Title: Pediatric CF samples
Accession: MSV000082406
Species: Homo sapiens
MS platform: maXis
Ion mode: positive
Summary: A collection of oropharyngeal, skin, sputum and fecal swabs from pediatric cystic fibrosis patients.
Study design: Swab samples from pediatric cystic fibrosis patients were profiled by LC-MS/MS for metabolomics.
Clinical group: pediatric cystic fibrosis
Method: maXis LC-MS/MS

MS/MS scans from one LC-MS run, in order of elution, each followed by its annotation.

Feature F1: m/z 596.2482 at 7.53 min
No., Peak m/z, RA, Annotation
1, 89.058, 2, 
2, 105.034, 29, C7H5O+
3, 117.092, 1, 
4, 133.085, 6, C6H13O3+
5, 149.059, 100, C9H9O2+
6, 150.063, 9, 
7, 163.075, 74, C10H11O2+
8, 164.077, 10, 
9, 177.110, 2, 
10, 193.085, 11, C11H13O3+
11, 207.138, 3, 
12, 381.103, 2, 
13, 399.144, 3, 
14, 479.152, 1, 
Assignment: Likely formula C32H34O10 ([M+NH4]+, ion C32H38NO10+). Confidence 0.90.

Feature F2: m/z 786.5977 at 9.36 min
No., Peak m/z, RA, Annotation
1, 177.111, 5, 
2, 184.072, 100, C9H12O4+•
3, 185.073, 7, 
4, 227.198, 4, 
5, 236.162, 3, 
6, 262.253, 5, C18H32N+
7, 311.292, 42, 
8, 337.101, 4, 
9, 373.238, 4, 
10, 603.531, 8, C39H71O4+ loss of C5H14NO4P
11, 671.343, 3, 
12, 783.540, 3, 
13, 784.574, 5, 
14, 786.587, 9, 
Assignment: Ion formula C44H85NO8P+; adduct and structure open. Likely class: Glycerophospholipids. Confidence 1.00.

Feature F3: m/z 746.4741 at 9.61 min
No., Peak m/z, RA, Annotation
1, 115.074, 16, 
2, 117.089, 15, 
3, 153.089, 12, 
4, 176.139, 15, 
5, 184.071, 100, 
6, 310.274, 13, C19H36NO2+
7, 339.036, 16, 
8, 339.070, 21, 
9, 365.138, 12, C22H21O5+
10, 389.247, 23, C27H33O2+
11, 443.284, 13, 
12, 603.538, 12, 
13, 743.577, 18, 
14, 744.560, 12, 
Assignment: Fragments are those of a phosphatidylcholine. Mass fits PC 34:8, C42H68NO8P, as [M+H]+. Sum composition; the individual chains are not resolved.

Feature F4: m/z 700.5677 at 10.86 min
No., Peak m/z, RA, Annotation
1, 145.100, 11, 
2, 192.106, 9, 
3, 252.264, 12, 
4, 264.268, 100, C18H34N+
5, 265.253, 12, 
6, 276.156, 8, 
7, 291.966, 9, 
8, 294.219, 9, C21H28N+
9, 319.195, 14, 
10, 339.280, 9, 
11, 520.515, 8, 
12, 569.398, 8, 
13, 697.554, 38, 
14, 698.558, 9, 
Assignment: Lipid: HexCer 18:1;O2/16:0 (C40H77NO8, [M+H]+).

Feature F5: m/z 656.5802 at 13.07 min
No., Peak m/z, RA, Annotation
1, 95.085, 14, C7H11+
2, 307.258, 79, 
3, 308.264, 17, 
4, 337.111, 25, 
5, 338.108, 24, 
6, 339.107, 29, 
7, 371.256, 14, 
8, 383.313, 27, C23H43O4+
9, 411.343, 15, 
10, 439.377, 100, C27H51O4+
11, 440.384, 16, 
12, 499.413, 24, 
13, 653.519, 14, 
14, 654.534, 13, 
Assignment: Lipid: TG 36:0 (C39H74O6, [M+NH4]+).
